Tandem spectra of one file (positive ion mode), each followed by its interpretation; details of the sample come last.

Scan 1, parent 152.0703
91.0543  20 C7H7+, 110.0601  100 C6H8NO+, 117.0699  12, 134.0600  35 C8H8NO+, 141.0546  4, 152.0707  64 C8H10NO2+ (precursor)
-> Composition C8H10NO2+; not identified further. RT = 1.3 min

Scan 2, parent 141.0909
67.0546  31 C5H7+, 71.0495  100 C4H7O+, 81.0701  58 C6H9+, 95.0492  23 C6H7O+, 95.0856  83 C7H11+, 97.0649  22 C6H9O+, 98.0601  13, 99.0442  13 C5H7O2+, 99.0805  11 C6H11O+, 113.0597  13 C6H9O2+, 113.9637  19, 123.0804  17 C8H11O+, 131.9742  10, 141.0910  15 C8H13O2+ (precursor)
-> Composition C8H13O2+; not identified further. RT = 1.2 min

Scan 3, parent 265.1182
83.0606  5 C4H7N2+, 84.0446  22 C4H6NO+, 91.0543  16 C7H7+ benzyl/tropylium, 129.0659  14 C5H9N2O2+, 130.0500  100 C5H8NO3+, 136.0759  17 C8H10NO+, 147.0766  11 C5H11N2O3+
-> Putatively Phenylacetylglutamine (C13H16N2O4, [M+H]+): NC(=O)CCC(NC(=O)Cc1ccccc1)C(=O)O. (Organic acids and derivatives > Carboxylic acids and derivatives). RT = 1.6 min

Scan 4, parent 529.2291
84.0446  12 C4H6NO+, 91.0543  9 C7H7+, 129.0660  16 C5H9N2O2+, 130.0500  100 C5H8NO3+, 136.0758  15 C8H10NO+, 147.0766  13 C5H11N2O3+, 247.1078  4 C13H15N2O3+, 248.0918  8 C13H14NO4+, 265.1183  22 C13H17N2O4+
-> Composition C26H33N4O8+; not identified further. Likely class: Carboxylic acids and derivatives. RT = 1.4 min.
Ranked candidates for C13H16N2O4 [2M+H]+: Phenylacetylglutamine, NC(=O)CCC(NC(=O)Cc1ccccc1)C(=O)O, p=30%; none of these, p=70%

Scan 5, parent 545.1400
84.0446  14 C4H6NO+, 122.0271  11 C3H8NO2S+, 130.0499  100 C5H8NO3+, 177.0328  12, 177.9990  9, 188.0709  9 C11H10NO2+, 190.0499  21 C10H8NO3+, 195.0257  7, 199.0713  15 C8H11N2O4+, 223.0209  13, 289.0309  9, 298.0523  10, 317.1130  17, 325.0632  8 C9H17N4O5S2+
-> C21H29N4O9S2+; most likely C21H28N4O9S2 as [M+H]+. No structure assigned. Likely class: Carboxylic acids and derivatives. RT = 1.3 min.
Ranked candidates for C21H28N4O9S2 [M+H]+: NC(CSSCC(NC(=O)CCC(NC(=O)Cc1ccccc1)C(=O)O)C(=O)NCC(=O)O)C(=O)O (in silico), p=20%; none of these, p=80%

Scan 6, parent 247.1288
70.0291  29 C3H4NO+, 74.0239  16 C2H4NO2+, 84.0446  6 C4H6NO+, 86.0966  100 C5H12N+, 88.0394  5 C3H6NO2+, 91.0543  8 C7H7+, 129.0659  5 C5H9N2O2+, 130.0500  7 C5H8NO3+, 132.1019  40 C6H14NO2+, 136.0757  5 C8H10NO+, 155.1180  9 C8H15N2O+, 201.1234  67 C9H17N2O3+, 247.1264  18 C10H19N2O5+ (precursor)
-> C10H19N2O5+; most likely C10H18N2O5 as [M+H]+. No structure assigned. RT = 1.2 min.
Ranked candidates for C10H18N2O5 [M+H]+: beta-Aspartylleucine, CC(C)CC(NC(=O)CC(N)C(=O)O)C(=O)O, p=43%; Asp-Ile, CCC(C)C(NC(=O)C(N)CC(=O)O)C(=O)O, p=3%; none of these, p=54%

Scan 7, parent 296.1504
60.0813  11 C3H10N+, 85.0286  100 C4H5O2+, 107.0492  10 C7H7O+, 120.0809  5 C8H10N+, 237.0759  9 C12H13O5+, 296.1489  37 C15H22NO5+ (precursor)
-> Composition C15H22NO5+; not identified further. Likely class: Fatty Acyls. RT = 1.5 min.
Ranked candidates for C15H21NO5 [M+H]+: 4-hydroxyphenylacetoylcarnitine, C[N+](C)(C)CC(CC(=O)[O-])OC(=O)Cc1ccc(O)cc1, p=28%; C[N+](C)(C)CC(CC(=O)[O-])OC(=O)Cc1cccc(O)c1 (in silico), p=3%; none of these, p=69%

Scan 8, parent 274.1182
91.0542  8 C7H7+ benzyl/tropylium, 110.0713  100 C5H8N3+ histidine immonium, 113.0596  5, 156.0769  52 C6H10N3O2+, 228.1133  22 C13H14N3O+, 274.1183  22 C14H16N3O3+ (precursor)
-> [M+H]+ of C14H15N3O3; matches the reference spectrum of O=C(Cc1ccccc1)NC(Cc1cnc[nH]1)C(=O)O. RT = 1.2 min

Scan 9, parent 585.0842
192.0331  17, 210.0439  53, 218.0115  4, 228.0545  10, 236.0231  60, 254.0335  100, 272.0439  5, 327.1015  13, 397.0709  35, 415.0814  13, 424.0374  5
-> No annotation. RT = 1.3 min

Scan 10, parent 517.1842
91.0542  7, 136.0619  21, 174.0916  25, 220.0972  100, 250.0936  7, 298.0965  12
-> Unknown. RT = 1.5 min

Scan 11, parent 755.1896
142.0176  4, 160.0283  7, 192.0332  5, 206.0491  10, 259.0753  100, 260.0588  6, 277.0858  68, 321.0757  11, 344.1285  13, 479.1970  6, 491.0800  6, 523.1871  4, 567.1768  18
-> No annotation. RT = 1.5 min

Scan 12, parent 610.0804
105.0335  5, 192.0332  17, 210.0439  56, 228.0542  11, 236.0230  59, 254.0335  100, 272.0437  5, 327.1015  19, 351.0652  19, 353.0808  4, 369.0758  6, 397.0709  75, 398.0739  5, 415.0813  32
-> No confident match or formula. RT = 1.3 min

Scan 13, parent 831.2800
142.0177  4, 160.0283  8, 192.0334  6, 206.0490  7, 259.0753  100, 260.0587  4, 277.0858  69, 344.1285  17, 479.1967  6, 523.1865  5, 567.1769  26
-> No annotation. RT = 1.6 min

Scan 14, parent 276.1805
60.0813  13 C3H10N+, 69.0703  8 C5H9+, 85.0286  100 C4H5O2+, 97.0649  4 C6H9O+, 103.0391  9 C4H7O3+, 115.0755  8 C6H11O2+, 128.0707  32 C6H10NO2+, 144.1021  4 C7H14NO2+, 145.0497  11 C6H9O4+, 217.1074  9 C10H17O5+, 276.1805  63 C13H26NO5+ (precursor)
-> CAR 6:0;O, C13H25NO5, [M+H]+; acylcarnitine by its class-specific fragments. RT = 1.4 min

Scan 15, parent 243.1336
69.0703  18 C5H9+, 83.0606  6 C4H7N2+, 84.0446  18 C4H6NO+, 84.0810  6 C5H10N+, 85.0286  24 C4H5O2+, 97.0649  11 C6H9O+, 101.0710  10 C4H9N2O+, 114.0915  15 C6H12NO+, 129.0659  18 C5H9N2O2+, 130.0500  100 C5H8NO3+, 147.0766  24 C5H11N2O3+, 185.0810  6 C9H13O4+, 226.1078  10 C11H16NO4+, 243.1342  14 C11H19N2O4+ (precursor)
-> C11H19N2O4+; most likely C11H18N2O4 as [M+H]+. No structure assigned. Likely class: Carboxylic acids and derivatives. RT = 1.5 min

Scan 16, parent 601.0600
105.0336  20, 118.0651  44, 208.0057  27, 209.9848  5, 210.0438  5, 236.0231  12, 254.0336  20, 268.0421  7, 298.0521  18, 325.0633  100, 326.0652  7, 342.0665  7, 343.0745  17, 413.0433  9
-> Unknown. RT = 1.3 min

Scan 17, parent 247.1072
70.0654  10, 83.0605  8 C4H7N2+, 84.0445  77 C4H6NO+, 86.0965  25, 91.0543  100 C7H7+, 102.0550  17, 129.0658  63 C5H9N2O2+, 130.0499  31, 132.1019  10, 134.0600  25, 136.0757  73 C8H10NO+, 162.0222  11, 201.1232  17, 247.1070  11 C13H15N2O3+ (precursor)
-> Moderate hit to Antineoplaston A10, O=C1CCC(NC(=O)Cc2ccccc2)C(=O)N1; C13H14N2O3 as [M+H]+. The formula is firmer than the structure. Belongs to Organic acids and derivatives / Carboxylic acids and derivatives. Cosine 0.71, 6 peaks. RT = 1.3 min

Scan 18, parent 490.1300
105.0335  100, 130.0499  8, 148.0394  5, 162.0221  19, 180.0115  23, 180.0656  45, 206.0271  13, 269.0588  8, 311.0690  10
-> Unassigned. RT = 1.3 min

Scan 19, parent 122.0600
58.9955  7, 65.0390  5 C5H5+, 67.0546  5 C5H7+, 76.0218  16, 79.0181  7 C5H3O+, 79.0545  93 C6H7+, 81.0700  5, 86.9901  4, 88.0232  6, 95.0492  23 C6H7O+, 105.0006  4, 105.0336  100 C7H5O+, 105.0699  8, 122.0601  92 C7H8NO+ (precursor)
-> Composition C7H8NO+; not identified further. Likely class: Benzene and substituted derivatives. RT = 1.3 min

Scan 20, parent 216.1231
62.0605  29 C2H8NO+, 76.0396  44 C2H6NO2+, 81.0701  28 C6H9+, 95.0856  74 C7H11+, 99.0805  78 C6H11O+, 109.0648  48 C7H9O+, 123.0804  26 C8H11O+, 137.0598  81 C8H9O2+, 151.0754  22 C9H11O2+, 152.1069  26 C9H14NO+, 155.0703  20 C8H11O3+, 180.1019  34 C10H14NO2+, 198.1124  100 C10H16NO3+, 216.1231  21 C10H18NO4+ (precursor)
-> C10H18NO4+; most likely C10H17NO4 as [M+H]+. No structure assigned. Likely class: Carboxylic acids and derivatives. RT = 1.2 min

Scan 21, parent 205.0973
118.0651  8 C8H8N+, 132.0808  7 C9H10N+, 144.0809  14 C10H10N+, 146.0601  81 C9H8NO+, 159.0918  8 C10H11N2+, 170.0601  4 C11H8NO+, 188.0707  100 C11H10NO2+, 205.0974  7 C11H13N2O2+ (precursor)
-> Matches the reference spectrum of Tryptophan. Formula C11H12N2O2, ion [M+H]+, structure NC(Cc1c[nH]c2ccccc12)C(=O)O. Ambiguous: O=C(O)CNCc1c[nH]c2ccccc12 fits too. Compound class: Organoheterocyclic compounds / Indoles and derivatives. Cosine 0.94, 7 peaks. RT = 1.4 min

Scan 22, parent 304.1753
60.0813  22 C3H10N+, 69.0702  6 C5H9+, 85.0286  78 C4H5O2+, 97.0649  7 C6H9O+, 115.0754  12 C6H11O2+, 125.0598  64 C7H9O2+, 143.0704  37 C7H11O3+, 144.1020  7 C7H14NO2+, 161.0810  13 C7H13O4+, 227.0916  24 C11H15O5+, 245.1020  19 C11H17O6+, 304.1750  100 C14H26NO6+ (precursor)
-> Level 3: CAR 7:1;O2 | C14H25NO6 | [M+H]+. RT = 1.5 min

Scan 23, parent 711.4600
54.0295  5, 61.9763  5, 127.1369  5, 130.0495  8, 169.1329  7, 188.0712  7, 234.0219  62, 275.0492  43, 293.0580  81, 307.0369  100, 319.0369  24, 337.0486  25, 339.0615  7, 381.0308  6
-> No annotation. RT = 1.5 min

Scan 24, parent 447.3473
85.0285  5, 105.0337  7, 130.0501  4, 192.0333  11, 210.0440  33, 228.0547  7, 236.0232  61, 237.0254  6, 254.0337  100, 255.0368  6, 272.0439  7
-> No confident match or formula. RT = 1.4 min

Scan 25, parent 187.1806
57.0704  30 C4H9+, 85.0650  5 C5H9O+, 86.0966  100 C5H12N+, 103.1231  13 C5H15N2+, 118.0652  7, 144.0809  6, 146.0602  31, 170.1541  42 C10H20NO+, 187.1806  60 C10H23N2O+ (precursor)
-> C10H23N2O+; most likely C10H22N2O as [M+H]+. No structure assigned. Likely class: Carboximidic acids and derivatives. RT = 1.4 min.
Ranked candidates for C10H22N2O [M+H]+: C5:0 Cadaverine, CCCCC(=O)NCCCCCN (in silico), p=8%; N-(5-aminopentyl)-3-methylbutanamide, CC(C)CC(=O)NCCCCCN (in silico), p=4%; none of these, p=88%

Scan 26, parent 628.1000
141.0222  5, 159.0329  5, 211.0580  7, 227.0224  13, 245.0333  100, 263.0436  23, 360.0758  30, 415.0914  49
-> No confident match or formula. RT = 1.2 min

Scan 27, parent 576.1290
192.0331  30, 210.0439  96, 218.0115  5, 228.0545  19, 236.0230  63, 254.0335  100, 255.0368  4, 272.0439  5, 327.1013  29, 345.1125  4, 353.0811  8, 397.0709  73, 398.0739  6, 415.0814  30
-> Unassigned. RT = 1.3 min

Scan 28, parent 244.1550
60.0813  5 C3H10N+, 69.0703  4 C5H9+, 83.0494  14 C5H7O+, 84.0446  5 C4H6NO+, 85.0286  100 C4H5O2+, 101.0599  5 C5H9O2+, 129.0659  4, 130.0500  24 C5H8NO3+, 147.0765  6, 185.0810  27 C9H13O4+, 244.1547  24 C12H22NO4+ (precursor)
-> [M+H]+ of CAR 5:1, C12H21NO4 (rule-based lipid annotation). RT = 1.6 min

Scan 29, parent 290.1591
60.0813  26 C3H10N+, 85.0286  96 C4H5O2+, 86.0966  21 C5H12N+, 87.0442  59 C4H7O2+, 94.0323  7, 103.0391  10 C4H7O3+, 105.0336  9 C7H5O+, 127.0392  8 C6H7O3+, 129.0548  10 C6H9O3+, 130.0863  9 C6H12NO2+, 132.1020  8 C6H14NO2+, 171.0654  28 C8H11O4+, 231.0865  18 C10H15O6+, 290.1597  100 C13H24NO6+ (precursor)
-> CAR 6:1;O2, C13H23NO6, [M+H]+; acylcarnitine by its class-specific fragments. RT = 1.4 min

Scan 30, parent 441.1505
83.0605  14 C4H7N2+, 84.0445  96 C4H6NO+, 91.0543  22 C7H7+, 129.0658  38 C5H9N2O2+, 130.0499  83 C5H8NO3+, 136.0757  67 C8H10NO+, 141.0181  21 C6H5O4+, 196.0606  7 C9H10NO4+, 245.0332  15 C12H7NO5+•, 247.1078  26 C13H15N2O3+, 265.1202  7, 287.0870  15 C11H15N2O7+, 288.0709  100 C11H14NO8+, 423.1397  8 C19H23N2O9+
-> C19H25N2O10+; most likely C19H24N2O10 as [M+H]+. No structure assigned. Likely class: Carboxylic acids and derivatives. RT = 1.2 min.
Ranked candidates for C19H24N2O10 [M+H]+: NC(=O)CCC(NC(=O)Cc1ccccc1)C(=O)OC1OC(C(=O)O)C(O)C(O)C1O (in silico), p=13%; none of these, p=87%

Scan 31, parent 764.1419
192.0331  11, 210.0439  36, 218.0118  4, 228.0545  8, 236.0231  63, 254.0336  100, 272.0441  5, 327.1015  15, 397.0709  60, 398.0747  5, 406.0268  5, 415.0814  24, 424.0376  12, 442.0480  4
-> Unassigned. RT = 1.3 min

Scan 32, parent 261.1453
84.0446  30 C4H6NO+, 84.0809  7, 86.0965  100 C5H12N+, 130.0499  16 C5H8NO3+, 132.1019  59 C6H14NO2+, 151.0754  7, 197.1284  22, 198.1126  18 C10H16NO3+, 244.1179  12 C11H18NO5+, 261.1447  11 C11H21N2O5+ (precursor)
-> C11H20N2O5, [M+H]+: gamma-Glutamylleucine or an isomer (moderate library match). CC(C)CC(NC(=O)CCC(N)C(=O)O)C(=O)O. (Carboxylic acids and derivatives). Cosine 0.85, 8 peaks. RT = 1.3 min

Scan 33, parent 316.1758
60.0812  18 C3H10N+, 81.0701  11 C6H9+, 85.0285  100 C4H5O2+, 109.0649  19 C7H9O+, 127.0753  9 C7H11O2+, 137.0598  50 C8H9O2+, 144.1021  7 C7H14NO2+, 154.0865  12 C8H12NO2+, 155.0703  27 C8H11O3+, 173.0810  13 C8H13O4+, 211.0955  7 C11H15O4+, 239.0916  10 C12H15O5+, 257.1016  13 C12H17O6+, 316.1749  89 C15H26NO6+ (precursor)
-> Lipid: CAR 8:2;O2 (C15H25NO6, [M+H]+). The places of the oxygens and of any double bond are not determined. RT = 1.2 min

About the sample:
Sample origin: Homo sapiens
Mass spectrometer: Q Exactive
Extract: methanol
Method: C18 positive ESI, Q Exactive
Material: urine
Clinical group: healthy
Project: Amerindians UrbanizationGradient
Repository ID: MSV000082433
